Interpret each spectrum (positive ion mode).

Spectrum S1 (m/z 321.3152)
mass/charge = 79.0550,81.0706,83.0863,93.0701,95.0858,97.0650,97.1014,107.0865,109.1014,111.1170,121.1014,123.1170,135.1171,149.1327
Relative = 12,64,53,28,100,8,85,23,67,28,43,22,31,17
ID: Composition C22H41O+; not identified further. Possibly formed in the source. Estimated probability 1.00. RT 692 s.
Peaks: 149.1327 C11H17+ loss of C11H24O; 135.1171 C10H15+ loss of C12H26O; 123.1170 C9H15+ loss of C13H26O; 121.1014 C9H13+; 111.1170 C8H15+; 109.1014 C8H13+; 107.0865 C8H11+; 97.1014 C7H13+; 97.0650 C6H9O+; 95.0858 C7H11+; 93.0701 C7H9+; 83.0863 C6H11+; 81.0706 C6H9+; 79.0550 C6H7+

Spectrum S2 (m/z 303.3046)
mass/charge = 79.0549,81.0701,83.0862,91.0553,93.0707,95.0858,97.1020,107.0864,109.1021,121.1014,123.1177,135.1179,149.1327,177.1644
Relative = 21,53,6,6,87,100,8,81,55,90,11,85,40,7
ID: Composition C22H39+; not identified further. Estimated probability 0.98. RT 692 s.
Peaks: 177.1644 C13H21+ loss of C9H18; 149.1327 C11H17+ loss of C11H22; 135.1179 C10H15+ loss of C12H24; 123.1177 C9H15+ loss of C13H24; 121.1014 C9H13+ loss of C13H26; 109.1021 C8H13+ loss of C14H26; 107.0864 C8H11+ loss of C14H28; 97.1020 C7H13+; 95.0858 C7H11+; 93.0707 C7H9+; 91.0553 C7H7+; 83.0862 C6H11+; 81.0701 C6H9+; 79.0549 C6H7+
Ranked candidates for C22H40O [M+H-H2O]+: 2-ethyl-3-[(2Z,5Z)-octadeca-2,5-dienyl]oxirane, CCCCCCCCCCCCC=CCC=CCC1OC1CC 0.05; CCC=CCC=CCC=CC(O)CCCCCCCCCCC (in silico) 0.03; 2-dodecyl-3-[(2Z,5Z)-octa-2,5-dienyl]oxirane, CCC=CCC=CCC1OC1CCCCCCCCCCCC 0.03; other 0.89

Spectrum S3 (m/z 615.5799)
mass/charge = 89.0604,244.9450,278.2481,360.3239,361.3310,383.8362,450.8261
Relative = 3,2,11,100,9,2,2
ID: Composition C38H76N2NaO2+; not identified further. Another ion of the same compound would help confirm this. Estimated probability 0.95. RT 692 s.
Peaks: 360.3239 C22H43NNaO+; 278.2481 C18H32NO+

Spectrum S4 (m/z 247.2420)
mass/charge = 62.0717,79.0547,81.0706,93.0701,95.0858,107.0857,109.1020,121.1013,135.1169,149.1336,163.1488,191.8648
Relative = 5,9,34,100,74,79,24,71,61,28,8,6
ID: Composition C18H31+; not identified further. Estimated probability 1.00. RT 713 s.
Peaks: 163.1488 C12H19+ loss of C6H12; 149.1336 C11H17+ loss of C7H14; 135.1169 C10H15+ loss of C8H16; 121.1013 C9H13+ loss of C9H18; 109.1020 C8H13+ loss of C10H18; 107.0857 C8H11+ loss of C10H20; 95.0858 C7H11+ loss of C11H20; 93.0701 C7H9+ loss of C11H22; 81.0706 C6H9+ loss of C12H22; 79.0547 C6H7+ loss of C12H24

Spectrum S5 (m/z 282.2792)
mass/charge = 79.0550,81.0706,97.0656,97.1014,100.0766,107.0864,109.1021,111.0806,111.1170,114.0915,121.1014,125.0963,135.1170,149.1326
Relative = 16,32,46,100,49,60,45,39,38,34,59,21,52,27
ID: Composition C18H36NO+; not identified further. Possibly formed in the source. Estimated probability 1.00. RT 715 s.
Peaks: 149.1326 C11H17+ loss of C7H19NO; 135.1170 C10H15+ loss of C8H21NO; 125.0963 C8H13O+ loss of C10H23N; 121.1014 C9H13+ loss of C9H23NO; 114.0915 C6H12NO+ loss of C12H24; 111.1170 C8H15+ loss of C10H21NO; 111.0806 C7H11O+ loss of C11H25N; 109.1021 C8H13+ loss of C10H23NO; 107.0864 C8H11+ loss of C10H25NO; 100.0766 C5H10NO+ loss of C13H26; 97.1014 C7H13+ loss of C11H23NO; 97.0656 C6H9O+ loss of C12H27N; 81.0706 C6H9+; 79.0550 C6H7+

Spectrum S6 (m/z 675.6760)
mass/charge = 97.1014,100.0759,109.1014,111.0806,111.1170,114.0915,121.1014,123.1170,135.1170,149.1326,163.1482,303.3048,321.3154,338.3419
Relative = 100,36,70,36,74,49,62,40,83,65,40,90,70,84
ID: Composition C44H87N2O2+; not identified further. Estimated probability 0.99. RT 689 s.
Peaks: 338.3419 C22H44NO+; 321.3154 C22H41O+; 303.3048 C22H39+; 163.1482 C12H19+; 149.1326 C11H17+; 135.1170 C10H15+; 123.1170 C9H15+; 121.1014 C9H13+; 114.0915 C6H12NO+; 111.1170 C8H15+; 111.0806 C7H11O+; 109.1014 C8H13+; 100.0759 C5H10NO+; 97.1014 C7H13+

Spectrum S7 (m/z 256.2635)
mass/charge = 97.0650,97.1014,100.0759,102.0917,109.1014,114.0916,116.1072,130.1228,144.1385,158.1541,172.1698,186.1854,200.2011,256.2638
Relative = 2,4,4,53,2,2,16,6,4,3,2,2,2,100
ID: Composition C16H34NO+; not identified further. Estimated probability 1.00. RT 690 s.
Peaks: 256.2638 precursor; 172.1698 C10H22NO+ loss of C6H12; 158.1541 C9H20NO+ loss of C7H14; 144.1385 C8H18NO+ loss of C8H16; 130.1228 C7H16NO+ loss of C9H18; 116.1072 C6H14NO+ loss of C10H20; 102.0917 C5H12NO+ loss of C11H22; 100.0759 C5H10NO+ loss of C11H24; 97.1014 C7H13+ loss of C9H21NO

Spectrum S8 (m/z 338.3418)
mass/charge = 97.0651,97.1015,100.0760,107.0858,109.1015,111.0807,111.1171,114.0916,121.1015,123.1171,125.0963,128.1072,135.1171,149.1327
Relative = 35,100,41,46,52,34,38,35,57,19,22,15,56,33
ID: Composition C22H44NO+; not identified further. Possibly formed in the source. Estimated probability 1.00. RT 691 s.
Peaks: 149.1327 C11H17+ loss of C11H27NO; 135.1171 C10H15+; 128.1072 C7H14NO+; 125.0963 C8H13O+; 123.1171 C9H15+; 121.1015 C9H13+; 114.0916 C6H12NO+; 111.1171 C8H15+; 111.0807 C7H11O+; 109.1015 C8H13+; 107.0858 C8H11+; 100.0760 C5H10NO+; 97.1015 C7H13+; 97.0651 C6H9O+

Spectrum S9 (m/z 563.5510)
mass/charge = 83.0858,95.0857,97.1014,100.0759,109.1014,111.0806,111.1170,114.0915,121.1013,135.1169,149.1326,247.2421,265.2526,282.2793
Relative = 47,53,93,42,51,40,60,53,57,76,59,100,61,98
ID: Composition C36H71N2O2+; not identified further. Likely class: Fatty Acyls. Estimated probability 1.00. RT 712 s.
Peaks: 282.2793 C18H36NO+; 265.2526 C18H33O+; 247.2421 C18H31+; 149.1326 C11H17+; 135.1169 C10H15+; 121.1013 C9H13+; 114.0915 C6H12NO+; 111.1170 C8H15+; 111.0806 C7H11O+; 109.1014 C8H13+; 100.0759 C5H10NO+; 97.1014 C7H13+; 95.0857 C7H11+; 83.0858 C6H11+

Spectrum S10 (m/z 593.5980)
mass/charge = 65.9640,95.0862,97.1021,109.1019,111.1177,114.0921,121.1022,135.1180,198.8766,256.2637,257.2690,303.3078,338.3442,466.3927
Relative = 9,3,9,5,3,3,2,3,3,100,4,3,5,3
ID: Composition C38H77N2O2+; not identified further. Estimated probability 0.97. RT 696 s.
Peaks: 256.2637 C16H34NO+; 109.1019 C8H13+; 97.1021 C7H13+

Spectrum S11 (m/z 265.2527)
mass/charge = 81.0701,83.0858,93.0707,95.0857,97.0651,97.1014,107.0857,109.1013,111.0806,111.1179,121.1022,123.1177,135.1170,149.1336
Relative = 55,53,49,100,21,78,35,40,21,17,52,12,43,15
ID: Composition C18H33O+; not identified further. Likely class: Fatty Acyls. Estimated probability 1.00. May be an in-source fragment of S9. RT 712 s.
Peaks: 149.1336 C11H17+ loss of C7H16O; 135.1170 C10H15+ loss of C8H18O; 123.1177 C9H15+ loss of C9H18O; 121.1022 C9H13+ loss of C9H20O; 111.1179 C8H15+ loss of C10H18O; 111.0806 C7H11O+ loss of C11H22; 109.1013 C8H13+ loss of C10H20O; 107.0857 C8H11+ loss of C10H22O; 97.1014 C7H13+ loss of C11H20O; 97.0651 C6H9O+ loss of C12H24; 95.0857 C7H11+ loss of C11H22O; 93.0707 C7H9+ loss of C11H24O; 83.0858 C6H11+ loss of C12H22O; 81.0701 C6H9+ loss of C12H24O

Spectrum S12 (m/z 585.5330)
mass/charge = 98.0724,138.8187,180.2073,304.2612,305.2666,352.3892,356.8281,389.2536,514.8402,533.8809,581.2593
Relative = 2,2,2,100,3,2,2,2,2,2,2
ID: Composition C36H70N2NaO2+; not identified further. Another ion of the same compound would help confirm this. Estimated probability 0.98. RT 712 s.
Peaks: 304.2612 C18H35NNaO+

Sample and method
Mass spectrometer: Thermo Fusion
Material: metabolite standards
Run type: standard
Title: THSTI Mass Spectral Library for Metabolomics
